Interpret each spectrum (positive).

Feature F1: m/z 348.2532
90.0554	100	C3H8NO2+
259.2061	33	C18H27O+ (loss of C3H7NO2)
161.1324	26	C12H17+
133.1009	18	C10H13+
119.0855	18	C9H11+
147.1167	17	C11H15+
135.1167	14	C10H15+
241.1941	13
107.0857	12	C8H11+
121.1011	11	C9H13+
-> Level 3: related to FA 18:4 amide of valine, with -C2H4 (-28.0313 Da). So [M+H]+ of C21H33NO3. Likely change: C2H4 fewer (chain two carbons shorter). The scaffold is a hypothesis. tR 5.2 min.

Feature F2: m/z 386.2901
106.0501	100	C3H8NO3+
60.0451	48	C2H6NO+
57.0705	19	C4H9+
368.2792	12	C21H38NO4+ (loss of H2O)
83.0861	11	C6H11+
325.3286	11
88.0394	11	C3H6NO2+
127.1113	9	C8H15O+
69.0706	7	C5H9+
195.8270	6
-> Ion C21H40NO5+, likely [M+H]+ of C21H39NO5; structure open. Class: Carboxylic acids and derivatives. tR 5.5 min.

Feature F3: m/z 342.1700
258.1487	100	C16H20NO2+ (loss of C4H4O2)
212.1437	62	C15H18N+
57.0342	62	C3H5O+
156.0804	32	C11H10N+
221.0933	18
221.1198	11	C16H15N+•
144.0810	11	C10H10N+
170.0960	10	C12H12N+
74.0971	9	C4H12N+
59.9654	6
-> Ion formula C20H24NO4+; adduct and structure open. tR 5.6 min.

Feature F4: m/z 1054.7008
86.0969	100	C5H12N+
370.2583	78	C18H34N4O4+•
102.0554	45	C4H8NO2+
483.3424	42
199.1807	32	C11H23N2O+
227.1754	32	C12H23N2O2+
240.2320	26	C15H30NO+
342.2646	21	C19H36NO4+
441.2710	18
84.0450	18	C4H6NO+
-> Ion formula C53H96N7O14+; adduct and structure open. Class: Carboxylic acids and derivatives. tR 6.0 min.

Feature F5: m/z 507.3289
507.3292	100	C27H48NaO7+ (precursor)
477.3182	15	C26H46NaO6+ (loss of CH2O)
167.0313	12	C6H8NaO4+
381.2963	4
459.3069	4
57.0703	2	C4H9+
105.8555	1
285.2829	1
152.1002	1
71.9951	1
-> Ion C27H48NaO7+, likely [M+Na]+ of C27H48O7; structure open. tR 6.3 min.

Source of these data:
Listed for the study as a whole: Botrytis cinerea, Bacillus subtilis
Acquired on: Q Exactive HF
Study design: Time-course untargeted metabolomics of Botrytis cinerea monocultures and cocultures with wild-type or extracellular matrix mutant Bacillus subtilis at 6, 24 and 48 h. Cell fractions were extracted with methanol and supernatants with ethyl acetate. Botrytis was also treated with purified TasA or fengycin.
Preparation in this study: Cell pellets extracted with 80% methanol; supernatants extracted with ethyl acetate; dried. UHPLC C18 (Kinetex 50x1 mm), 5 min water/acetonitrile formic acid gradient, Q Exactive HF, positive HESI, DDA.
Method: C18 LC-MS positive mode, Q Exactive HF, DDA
Title: Botrytis-Bacillus - Interaction
Repository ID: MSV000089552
